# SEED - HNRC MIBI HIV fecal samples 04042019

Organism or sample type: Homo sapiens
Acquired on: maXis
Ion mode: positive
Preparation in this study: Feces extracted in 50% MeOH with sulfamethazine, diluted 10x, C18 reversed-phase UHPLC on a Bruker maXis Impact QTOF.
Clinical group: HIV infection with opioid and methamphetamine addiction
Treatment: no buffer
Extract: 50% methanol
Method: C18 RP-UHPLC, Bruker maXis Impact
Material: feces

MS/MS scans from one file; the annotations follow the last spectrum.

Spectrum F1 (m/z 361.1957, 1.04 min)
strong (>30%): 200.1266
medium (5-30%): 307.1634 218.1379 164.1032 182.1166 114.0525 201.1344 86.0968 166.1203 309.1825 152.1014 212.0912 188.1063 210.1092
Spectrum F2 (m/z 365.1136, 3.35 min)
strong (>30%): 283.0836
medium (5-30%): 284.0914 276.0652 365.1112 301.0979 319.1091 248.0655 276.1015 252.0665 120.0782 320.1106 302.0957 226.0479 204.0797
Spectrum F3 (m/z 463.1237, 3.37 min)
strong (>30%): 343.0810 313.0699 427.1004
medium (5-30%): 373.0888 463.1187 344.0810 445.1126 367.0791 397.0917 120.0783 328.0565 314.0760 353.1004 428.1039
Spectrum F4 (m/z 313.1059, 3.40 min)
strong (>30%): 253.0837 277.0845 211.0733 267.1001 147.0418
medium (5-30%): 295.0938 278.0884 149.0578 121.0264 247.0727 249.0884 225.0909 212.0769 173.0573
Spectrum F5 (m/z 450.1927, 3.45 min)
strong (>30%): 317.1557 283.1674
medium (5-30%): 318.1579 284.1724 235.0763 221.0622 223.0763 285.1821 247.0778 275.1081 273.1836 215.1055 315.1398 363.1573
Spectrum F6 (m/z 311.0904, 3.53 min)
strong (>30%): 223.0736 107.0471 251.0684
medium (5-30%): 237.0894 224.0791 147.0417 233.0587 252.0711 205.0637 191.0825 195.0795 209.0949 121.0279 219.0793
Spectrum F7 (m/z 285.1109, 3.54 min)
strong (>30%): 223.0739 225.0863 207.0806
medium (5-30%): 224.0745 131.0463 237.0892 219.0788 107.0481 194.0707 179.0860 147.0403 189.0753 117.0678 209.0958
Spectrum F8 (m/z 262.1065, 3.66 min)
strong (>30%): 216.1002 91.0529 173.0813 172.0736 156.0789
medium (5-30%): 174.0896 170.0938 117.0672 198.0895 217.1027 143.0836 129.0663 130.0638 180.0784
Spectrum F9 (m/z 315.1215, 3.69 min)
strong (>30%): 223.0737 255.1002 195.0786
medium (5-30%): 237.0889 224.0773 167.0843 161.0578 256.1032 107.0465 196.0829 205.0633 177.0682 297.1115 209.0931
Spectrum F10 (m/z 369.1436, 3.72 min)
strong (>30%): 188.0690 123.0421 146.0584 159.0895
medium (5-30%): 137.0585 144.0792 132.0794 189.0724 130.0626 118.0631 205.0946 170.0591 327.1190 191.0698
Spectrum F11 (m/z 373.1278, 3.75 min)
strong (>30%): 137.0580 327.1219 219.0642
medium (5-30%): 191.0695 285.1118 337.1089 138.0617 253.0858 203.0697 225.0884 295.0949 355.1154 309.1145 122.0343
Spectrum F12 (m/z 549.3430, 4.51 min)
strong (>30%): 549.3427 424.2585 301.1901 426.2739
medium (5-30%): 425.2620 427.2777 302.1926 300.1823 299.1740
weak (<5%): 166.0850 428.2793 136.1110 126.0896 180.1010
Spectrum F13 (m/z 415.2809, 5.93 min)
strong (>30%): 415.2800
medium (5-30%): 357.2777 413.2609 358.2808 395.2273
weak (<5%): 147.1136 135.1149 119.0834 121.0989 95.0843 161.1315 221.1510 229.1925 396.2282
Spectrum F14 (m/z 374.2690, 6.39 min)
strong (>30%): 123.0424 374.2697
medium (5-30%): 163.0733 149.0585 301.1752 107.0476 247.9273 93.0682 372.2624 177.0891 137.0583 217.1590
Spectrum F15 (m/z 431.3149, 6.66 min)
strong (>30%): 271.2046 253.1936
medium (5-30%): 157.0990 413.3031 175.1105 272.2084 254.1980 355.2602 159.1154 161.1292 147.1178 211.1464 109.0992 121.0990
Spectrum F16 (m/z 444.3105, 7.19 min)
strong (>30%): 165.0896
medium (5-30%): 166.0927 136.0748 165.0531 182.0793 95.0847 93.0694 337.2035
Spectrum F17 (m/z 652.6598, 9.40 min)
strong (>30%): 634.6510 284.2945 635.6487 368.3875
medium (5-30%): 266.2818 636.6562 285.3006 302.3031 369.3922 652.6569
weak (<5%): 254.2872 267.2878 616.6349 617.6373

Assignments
F1 (361.1957): Composition C16H29N2O7+; not identified further.
Peak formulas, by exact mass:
  86.0968 = C5H12N+
  114.0525 = C5H8NO2+
  166.1203 = C10H16NO+ (loss of C6H13NO6)
  182.1166 = C10H16NO2+ (loss of C6H13NO5)
  188.1063 = C12H14NO+ (loss of C4H15NO6)
  200.1266 = C10H18NO3+ (loss of C6H11NO4)
  210.1092 = C11H16NO3+ (loss of C5H13NO4)
  212.0912 = C10H14NO4+ (loss of C6H15NO3)
  218.1379 = C10H20NO4+ (loss of C6H9NO3)
  307.1634 = C16H23N2O4+ (loss of 3 H2O)
F2 (365.1136): Composition C20H17N2O5+; not identified further.
Peak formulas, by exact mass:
  120.0782 = C8H10N+
  204.0797 = C15H10N+ (loss of C5H7NO5)
  226.0479 = C13H8NO3+ (loss of C7H9NO2)
  276.1015 = C18H14NO2+ (loss of C2H3NO3)
  283.0836 = C19H11N2O+ (loss of CH6O4)
  365.1112 = precursor
F3 (463.1237): Composition C22H23O11+; not identified further.
Peak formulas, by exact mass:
  313.0699 = C17H13O6+ (loss of C5H10O5)
  343.0810 = C18H15O7+ (loss of C4H8O4)
  353.1004 = C20H17O6+ (loss of C2H6O5)
  367.0791 = C20H15O7+ (loss of C2H8O4)
  373.0888 = C19H17O8+ (loss of C3H6O3)
  427.1004 = C22H19O9+ (loss of 2 H2O)
  445.1126 = C22H21O10+ (loss of H2O)
  463.1187 = precursor
F4 (313.1059): C18H17O5+; most likely C18H16O5 as [M+H]+. No structure assigned.
Peak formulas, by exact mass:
  121.0264 = C7H5O2+ (loss of C11H12O3)
  147.0418 = C9H7O2+ (loss of C9H10O3)
  149.0578 = C9H9O2+ (loss of C9H8O3)
  173.0573 = C11H9O2+ (loss of C7H8O3)
  211.0733 = C14H11O2+ (loss of C4H6O3)
  225.0909 = C15H13O2+ (loss of C3H4O3)
  247.0727 = C17H11O2+ (loss of CH6O3)
  249.0884 = C17H13O2+ (loss of CH2O2 + H2O)
  253.0837 = C16H13O3+ (loss of C2H4O2)
  267.1001 = C17H15O3+ (loss of CH2O2)
  277.0845 = C18H13O3+ (loss of 2 H2O)
  295.0938 = C18H15O4+ (loss of H2O)
F5 (450.1927): Composition C23H32NO6S+; not identified further.
Peak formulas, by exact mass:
  215.1055 = C14H15O2+
  221.0622 = C12H13O2S+
  223.0763 = C12H15O2S+
  235.0763 = C13H15O2S+
  247.0778 = C14H15O2S+
  275.1081 = C16H19O2S+ (loss of C7H13NO4)
  285.1821 = C19H25O2+ (loss of C4H7NO4S)
  315.1398 = C19H23O2S+ (loss of C4H9NO4)
  317.1557 = C19H25O2S+ (loss of C4H7NO4)
F6 (311.0904): Composition C18H15O5+; not identified further.
Peak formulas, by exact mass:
  107.0471 = C7H7O+
  121.0279 = C7H5O2+ (loss of C11H10O3)
  147.0417 = C9H7O2+ (loss of C9H8O3)
  191.0825 = C15H11+ (loss of C3H4O5)
  195.0795 = C14H11O+ (loss of C4H4O4)
  205.0637 = C15H9O+ (loss of C3H6O4)
  209.0949 = C15H13O+ (loss of C3H2O4)
  219.0793 = C16H11O+ (loss of C2H4O4)
  223.0736 = C15H11O2+ (loss of C3H4O3)
  233.0587 = C16H9O2+ (loss of C2H6O3)
  237.0894 = C16H13O2+ (loss of C2H2O3)
  251.0684 = C16H11O3+ (loss of C2H4O2)
F7 (285.1109): Composition C17H17O4+; not identified further.
Chance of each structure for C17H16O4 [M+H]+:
  3-[(3-hydroxyphenyl)-bis(oxiran-2-yl)methyl]phenol, Oc1cccc(C(c2cccc(O)c2)(C2CO2)C2CO2)c1 11%
  4-[(4-hydroxyphenyl)-bis(oxiran-2-yl)methyl]phenol, Oc1ccc(C(c2ccc(O)cc2)(C2CO2)C2CO2)cc1 8%
  OCC1OC(c2ccc(O)cc2)C=C1c1ccc(O)cc1 8%
  HMDRA, O=C1C=CC2(C=C1)C1COCC2c2cc(O)c(O)cc2C1 5%
  OCC(O)Cc1ccc2oc(-c3ccc(O)cc3)cc2c1 (in silico) 4%
  something else 64%
Peak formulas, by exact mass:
  107.0481 = C7H7O+ (loss of C10H10O3)
  117.0678 = C9H9+ (loss of C8H8O4)
  209.0958 = C15H13O+ (loss of C2H4O3)
  219.0788 = C16H11O+ (loss of CH6O3)
  223.0739 = C15H11O2+ (loss of C2H6O2)
  237.0892 = C16H13O2+ (loss of CH4O2)
F8 (262.1065): C14H16NO4+; most likely C14H15NO4 as [M+H]+. No structure assigned.
Peak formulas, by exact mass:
  91.0529 = C7H7+ (loss of C7H9NO4)
  130.0638 = C9H8N+ (loss of C5H8O4)
  143.0836 = C11H11+ (loss of C3H5NO4)
  156.0789 = C11H10N+ (loss of C3H6O4)
  170.0938 = C12H12N+ (loss of C2H4O4)
  172.0736 = C11H10NO+ (loss of C3H6O3)
  174.0896 = C11H12NO+ (loss of C3H4O3)
  180.0784 = C13H10N+ (loss of CH6O4)
  198.0895 = C13H12NO+ (loss of CH2O2 + H2O)
  216.1002 = C13H14NO2+ (loss of CH2O2)
F9 (315.1215): C18H19O5+; most likely C18H18O5 as [M+H]+. No structure assigned.
Peak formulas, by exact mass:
  161.0578 = C10H9O2+ (loss of C8H10O3)
  167.0843 = C13H11+ (loss of C5H8O5)
  177.0682 = C14H9+ (loss of C4H10O5)
  195.0786 = C14H11O+ (loss of C4H8O4)
  205.0633 = C15H9O+ (loss of C3H10O4)
  209.0931 = C15H13O+ (loss of C3H6O4)
  223.0737 = C15H11O2+ (loss of C3H8O3)
  237.0889 = C16H13O2+ (loss of C2H6O3)
  255.1002 = C16H15O3+ (loss of C2H4O2)
  297.1115 = C18H17O4+ (loss of H2O)
F10 (369.1436): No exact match. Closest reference: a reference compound, O=C(CCc1ccccc1)NC(Cc1c[nH]c2ccccc12)C(=O)O ([M+H]+ 337.1547), shifted by +31.9898 (+O2). That gives C20H20N2O5 ([M+H]+). Reads as two more oxygens. The scaffold is a hypothesis.
Peak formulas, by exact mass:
  118.0631 = C8H8N+
  123.0421 = C7H7O2+
  130.0626 = C9H8N+
  132.0794 = C9H10N+
  137.0585 = C8H9O2+
  144.0792 = C10H10N+
  146.0584 = C9H8NO+
  159.0895 = C10H11N2+
  170.0591 = C11H8NO+ (loss of C9H13NO4)
  188.0690 = C11H10NO2+ (loss of C9H11NO3)
  205.0946 = C11H13N2O2+ (loss of C9H8O3)
F11 (373.1278): C20H21O7+; most likely C20H20O7 as [M+H]+. No structure assigned.
Peak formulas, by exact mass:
  137.0580 = C8H9O2+
  191.0695 = C11H11O3+ (loss of C9H10O4)
  203.0697 = C12H11O3+ (loss of C8H10O4)
  219.0642 = C12H11O4+ (loss of C8H10O3)
  225.0884 = C15H13O2+ (loss of C5H8O5)
  253.0858 = C16H13O3+ (loss of C4H8O4)
  285.1118 = C17H17O4+ (loss of C3H4O3)
  295.0949 = C18H15O4+ (loss of C2H6O3)
  327.1219 = C19H19O5+ (loss of CH2O2)
  355.1154 = C20H19O6+ (loss of H2O)
F12 (549.3430): C32H45N4O4+; most likely C32H44N4O4 as [M+H]+. No structure assigned. Likely class: Tetrapyrroles and derivatives.
Peak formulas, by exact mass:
  166.0850 = C9H12NO2+
  549.3427 = precursor
F13 (415.2809): Composition C24H40NaO4+; not identified further.
Peak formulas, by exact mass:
  95.0843 = C7H11+
  135.1149 = C10H15+
  161.1315 = C12H17+
  357.2777 = C24H37O2+ (loss of H3NaO2)
  415.2800 = precursor
F14 (374.2690): Composition C23H36NO3+; not identified further. Likely class: Phenols.
Peak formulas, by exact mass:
  93.0682 = C7H9+
  107.0476 = C7H7O+
  123.0424 = C7H7O2+
  137.0583 = C8H9O2+
  149.0585 = C9H9O2+
  163.0733 = C10H11O2+
  177.0891 = C11H13O2+ (loss of C12H23NO)
  301.1752 = C19H25O3+ (loss of C4H11N)
F15 (431.3149): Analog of diosgenin (CC1CCC2(OC1)OC1CC3C4CC=C5CC(O)CCC5(C)C4CCC3(C)C1C2C); mass difference +15.9949, +O. Likely C27H42O4, observed as [M+H]+. Reads as an extra oxygen (hydroxylated or oxidized form). Treat the relationship as a lead only.
Peak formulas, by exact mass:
  109.0992 = C8H13+
  121.0990 = C9H13+
  157.0990 = C12H13+
  159.1154 = C12H15+
  175.1105 = C12H15O+
  211.1464 = C16H19+
  253.1936 = C19H25+ (loss of C8H18O4)
  271.2046 = C19H27O+ (loss of C8H16O3)
F16 (444.3105): C27H41NO4, [M+H]+: FA 18:2 amide of tyrosine or an isomer (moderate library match).
Peak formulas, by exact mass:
  93.0694 = C7H9+
  95.0847 = C7H11+
  136.0748 = C8H10NO+
  165.0531 = C9H9O3+
  165.0896 = C10H13O2+
  182.0793 = C9H12NO3+
F17 (652.6598): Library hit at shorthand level: Cer 42:0;O2 | C42H85NO3 | [M+H]+.
Peak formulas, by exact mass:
  266.2818 = C18H36N+
  284.2945 = C18H38NO+
  302.3031 = C18H40NO2+
  368.3875 = C24H50NO+
  616.6349 = C42H82NO+ (loss of 2 H2O)
  652.6569 = precursor
